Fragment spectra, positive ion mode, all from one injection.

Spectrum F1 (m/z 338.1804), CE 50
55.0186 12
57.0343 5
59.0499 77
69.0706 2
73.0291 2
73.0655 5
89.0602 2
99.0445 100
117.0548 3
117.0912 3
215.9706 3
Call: C14H28NO8+; most likely C14H24O8 as [M+NH4]+. No structure assigned. Confidence 0.97. RT 1.5 min.
Annotated peaks: 55.0186 C3H3O+; 57.0343 C3H5O+; 59.0499 C3H7O+; 73.0655 C4H9O+; 99.0445 C5H7O2+

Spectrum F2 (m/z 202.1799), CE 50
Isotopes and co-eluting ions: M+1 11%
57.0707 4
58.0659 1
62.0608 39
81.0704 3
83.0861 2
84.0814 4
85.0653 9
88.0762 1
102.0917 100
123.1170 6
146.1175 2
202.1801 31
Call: Neutral formula C11H23NO2 ([M+H]+); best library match 4-Hydroxy-1-(2-hydroxyethyl)-2,2,6,6-tetramethylpiperidine, SMILES CC1(C)CC(O)CC(C)(C)N1CCO. RT 2.5 min.
Annotated peaks: 62.0608 C2H8NO+; 81.0704 C6H9+; 83.0861 C6H11+; 84.0814 C5H10N+ tetrahydropyridinium (piperidine type); 85.0653 C5H9O+; 88.0762 C4H10NO+; 102.0917 C5H12NO+; 123.1170 C9H15+ loss of C2H9NO2; 146.1175 C7H16NO2+ loss of C4H8; 202.1801 C11H24NO2+ (precursor)

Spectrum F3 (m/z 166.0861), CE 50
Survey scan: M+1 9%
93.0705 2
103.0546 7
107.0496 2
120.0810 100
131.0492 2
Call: Neutral formula C9H11NO2 ([M+H]+); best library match Phenylalanine, SMILES NC(Cc1ccccc1)C(=O)O. RT 5.2 min.
Annotated peaks: 93.0705 C7H9+ loss of C2H3NO2; 103.0546 C8H7+ loss of CH5NO2; 107.0496 C7H7O+ loss of C2H5NO; 120.0810 C8H10N+ loss of CH2O2; 131.0492 C9H7O+ loss of H2O + NH3

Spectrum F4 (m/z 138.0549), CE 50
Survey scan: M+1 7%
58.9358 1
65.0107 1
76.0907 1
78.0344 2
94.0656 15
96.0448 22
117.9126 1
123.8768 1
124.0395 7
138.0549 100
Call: Ion formula C7H8NO2+; adduct and structure open. Class: Pyridines and derivatives. Confidence 1.00. RT 5.7 min.
Annotated peaks: 78.0344 C5H4N+ loss of C2H4O2; 94.0656 C6H8N+ loss of CO2; 96.0448 C5H6NO+ loss of C2H2O; 124.0395 C6H6NO2+ loss of CH2; 138.0549 C7H8NO2+ (precursor)

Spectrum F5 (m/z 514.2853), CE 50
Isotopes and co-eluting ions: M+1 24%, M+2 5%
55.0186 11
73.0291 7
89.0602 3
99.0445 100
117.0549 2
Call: C22H44NO12+; most likely C22H40O12 as [M+NH4]+. No structure assigned. Confidence 0.95. RT 1.6 min.
Annotated peaks: 55.0186 C3H3O+; 73.0291 C3H5O2+; 99.0445 C5H7O2+
Possible structures for C22H40O12 [M+NH4]+ (probability): C=CC(=O)OCCOCCOCCOCCOCCOCCOCCOCCOCCC(=O)O (6%); O=C1CCOCCOCCOCCOCCOC(=O)CCOCCOCCOCCOCCO1 (in silico) (5%); not listed (89%)

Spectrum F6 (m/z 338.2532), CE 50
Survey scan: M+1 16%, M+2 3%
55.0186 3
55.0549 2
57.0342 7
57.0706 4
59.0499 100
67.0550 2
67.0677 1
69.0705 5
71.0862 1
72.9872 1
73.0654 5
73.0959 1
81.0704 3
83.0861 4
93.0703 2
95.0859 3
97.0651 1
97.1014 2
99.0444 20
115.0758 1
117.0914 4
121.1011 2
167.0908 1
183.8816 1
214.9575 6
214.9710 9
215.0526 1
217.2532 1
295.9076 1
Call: C16H36NO6+; most likely C16H32O6 as [M+NH4]+. No structure assigned. Confidence 0.93. RT 1.3 min.
Annotated peaks: 57.0342 C3H5O+; 57.0706 C4H9+; 59.0499 C3H7O+; 69.0705 C5H9+; 73.0654 C4H9O+; 83.0861 C6H11+; 99.0444 C5H7O2+

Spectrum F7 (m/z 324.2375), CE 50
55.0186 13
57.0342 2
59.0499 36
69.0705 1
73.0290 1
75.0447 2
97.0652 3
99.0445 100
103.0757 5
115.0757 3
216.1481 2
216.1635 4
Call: C15H34NO6+; most likely C15H30O6 as [M+NH4]+. No structure assigned. Confidence 0.92. RT 1.5 min.
Annotated peaks: 55.0186 C3H3O+; 59.0499 C3H7O+; 99.0445 C5H7O2+; 103.0757 C5H11O2+

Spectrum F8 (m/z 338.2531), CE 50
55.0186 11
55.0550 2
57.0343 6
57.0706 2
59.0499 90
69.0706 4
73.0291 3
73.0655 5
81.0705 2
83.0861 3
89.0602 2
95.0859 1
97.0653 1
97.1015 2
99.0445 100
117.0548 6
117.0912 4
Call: C16H36NO6+; most likely C16H32O6 as [M+NH4]+. No structure assigned. Confidence 0.94. RT 1.6 min.
Annotated peaks: 55.0186 C3H3O+; 57.0343 C3H5O+; 59.0499 C3H7O+; 73.0655 C4H9O+; 99.0445 C5H7O2+; 117.0548 C5H9O3+

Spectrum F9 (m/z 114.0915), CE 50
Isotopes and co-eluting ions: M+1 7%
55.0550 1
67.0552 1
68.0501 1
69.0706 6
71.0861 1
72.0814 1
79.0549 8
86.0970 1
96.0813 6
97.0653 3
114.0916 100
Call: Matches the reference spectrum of Caprolactam. Formula C6H11NO, ion [M+H]+, structure O=C1CCCCCN1. RT 2.1 min.
Annotated peaks: 67.0552 C5H7+ loss of CH5NO; 68.0501 C4H6N+ loss of C2H6O; 69.0706 C5H9+ loss of CH3NO; 71.0861 C5H11+ loss of HNCO; 72.0814 C4H10N+ loss of C2H2O; 79.0549 C6H7+ loss of H2O + NH3; 86.0970 C5H12N+ loss of CO; 96.0813 C6H10N+ loss of H2O; 97.0653 C6H9O+ loss of NH3; 114.0916 C6H12NO+ (precursor)

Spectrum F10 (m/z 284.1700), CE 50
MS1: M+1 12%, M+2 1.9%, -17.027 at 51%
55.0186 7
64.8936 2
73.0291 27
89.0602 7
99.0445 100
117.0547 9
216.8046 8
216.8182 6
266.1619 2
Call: Ion formula C11H26NO7+; adduct and structure open. Confidence 1.00. RT 2.2 min.
Annotated peaks: 55.0186 C3H3O+; 73.0291 C3H5O2+; 89.0602 C4H9O2+; 99.0445 C5H7O2+; 117.0547 C5H9O3+

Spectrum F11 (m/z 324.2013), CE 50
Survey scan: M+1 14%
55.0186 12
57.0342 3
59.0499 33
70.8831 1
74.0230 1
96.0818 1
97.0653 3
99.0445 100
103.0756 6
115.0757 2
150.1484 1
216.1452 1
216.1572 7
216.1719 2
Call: C14H30NO7+; most likely C14H26O7 as [M+NH4]+. No structure assigned. Confidence 0.98. RT 1.4 min.
Annotated peaks: 55.0186 C3H3O+; 59.0499 C3H7O+; 99.0445 C5H7O2+; 103.0756 C5H11O2+
Possible structures for C14H26O7 [M+NH4]+ (probability): C=CC(=O)OCCOCCOCCOCCOCCOC (38%); not listed (62%)

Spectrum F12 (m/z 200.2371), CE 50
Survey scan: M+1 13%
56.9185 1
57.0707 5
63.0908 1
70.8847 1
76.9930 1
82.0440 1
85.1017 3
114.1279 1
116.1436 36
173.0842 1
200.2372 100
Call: Ion formula C13H30N+; adduct and structure open. Class: Organonitrogen compounds. Confidence 1.00. RT 2.5 min.
Annotated peaks: 57.0707 C4H9+; 85.1017 C6H13+; 116.1436 C7H18N+ loss of C6H12; 200.2372 C13H30N+ (precursor)

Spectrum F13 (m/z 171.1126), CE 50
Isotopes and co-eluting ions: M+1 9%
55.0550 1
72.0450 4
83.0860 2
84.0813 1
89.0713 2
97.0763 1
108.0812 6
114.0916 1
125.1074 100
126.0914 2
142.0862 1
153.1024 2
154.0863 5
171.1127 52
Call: C8H15N2O2+; most likely C8H14N2O2 as [M+H]+. No structure assigned. Class: Carboxylic acids and derivatives. Confidence 0.89. RT 2.2 min.
Annotated peaks: 108.0812 C7H10N+ loss of CH5NO2; 125.1074 C7H13N2+ loss of CH2O2; 154.0863 C8H12NO2+ loss of NH3; 171.1127 C8H15N2O2+ (precursor)
Possible structures for C8H14N2O2 [M+H]+ (probability): CC1=NCCCCC(C(=O)O)N1 (5%); 2-amino-4-(3,4-dihydro-2H-pyrrol-5-yl)butanoic acid, NC(CCC1=NCCC1)C(=O)O (5%); not listed (90%)

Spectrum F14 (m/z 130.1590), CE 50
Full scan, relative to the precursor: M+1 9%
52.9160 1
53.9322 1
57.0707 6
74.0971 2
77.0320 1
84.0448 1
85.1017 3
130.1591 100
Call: Ion formula C8H20N+; adduct and structure open. Class: Organonitrogen compounds. Confidence 1.00. RT 4.0 min.
Annotated peaks: 57.0707 C4H9+ loss of C4H11N; 74.0971 C4H12N+ loss of C4H8; 85.1017 C6H13+ loss of C2H7N; 130.1591 C8H20N+ (precursor)

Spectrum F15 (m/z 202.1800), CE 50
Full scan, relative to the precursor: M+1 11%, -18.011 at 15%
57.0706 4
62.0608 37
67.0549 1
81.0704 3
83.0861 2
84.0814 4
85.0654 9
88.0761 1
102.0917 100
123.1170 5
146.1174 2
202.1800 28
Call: [M+H]+ of 4-Hydroxy-1-(2-hydroxyethyl)-2,2,6,6-tetramethylpiperidine (C11H23NO2); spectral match. CC1(C)CC(O)CC(C)(C)N1CCO. RT 2.2 min.
Annotated peaks: 62.0608 C2H8NO+; 67.0549 C5H7+; 81.0704 C6H9+; 83.0861 C6H11+; 84.0814 C5H10N+ tetrahydropyridinium (piperidine type); 85.0654 C5H9O+; 88.0761 C4H10NO+; 102.0917 C5H12NO+; 123.1170 C9H15+ loss of C2H9NO2; 146.1174 C7H16NO2+ loss of C4H8; 202.1800 C11H24NO2+ (precursor)

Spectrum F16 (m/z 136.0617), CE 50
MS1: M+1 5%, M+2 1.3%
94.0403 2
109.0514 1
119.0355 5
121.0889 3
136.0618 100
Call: Ion formula C5H6N5+; adduct and structure open. Confidence 1.00. RT 5.2 min.
Annotated peaks: 94.0403 C4H4N3+ loss of CH2N2; 109.0514 C4H5N4+ loss of HCN; 119.0355 C5H3N4+ loss of NH3; 136.0618 C5H6N5+ (precursor)

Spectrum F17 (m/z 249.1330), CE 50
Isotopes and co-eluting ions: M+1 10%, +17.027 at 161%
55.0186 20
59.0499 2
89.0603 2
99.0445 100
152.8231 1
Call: C11H21O6+; most likely C11H20O6 as [M+H]+. No structure assigned. Confidence 0.99. RT 1.5 min.
Annotated peaks: 55.0186 C3H3O+; 99.0445 C5H7O2+
Possible structures for C11H20O6 [M+H]+ (probability): 2-[2-[2-(2-hydroxyethoxy)ethoxy]ethoxy]ethyl prop-2-enoate, C=CC(=O)OCCOCCOCCOCCO (49%); C=CC(=O)OCCOC(C)C(CO)(CO)CO (7%); not listed (44%)

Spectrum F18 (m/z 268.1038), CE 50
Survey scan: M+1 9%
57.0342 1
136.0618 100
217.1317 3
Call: Ion formula C10H14N5O4+; adduct and structure open. Confidence 0.96. RT 4.4 min.
Annotated peaks: 136.0618 C5H6N5+
Possible structures for C10H13N5O4 [M+H]+ (probability): 2-(hydroxymethyl)-5-(2-imino-1H-purin-9-yl)oxolane-3,4-diol, N=c1nc2c(c[nH]1)ncn2C1OC(CO)C(O)C1O (23%); Adenosine, Nc1ncnc2c1ncn2C1OC(CO)C(O)C1O (8%); 2-(6-aminopurin-9-yl)oxane-3,4,5-triol, Nc1ncnc2c1ncn2C1OCC(O)C(O)C1O (4%); Nc1nncc2c1ncn2C1OC(CO)C(O)C1O (4%); not listed (61%)

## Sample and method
Acquired on: Q Exactive
Method: HILIC positive mode
Run type: pooled QC
This injection: chromatography: HILIC; SeQuant ZIC- pHILIC (150 x 2.1mm,5um); material: Bacterial cells
Project: Homarine catabolism: Ruegeria pomeroyi DSS-3 comparative metabolomics under homarine and glucose supported growth
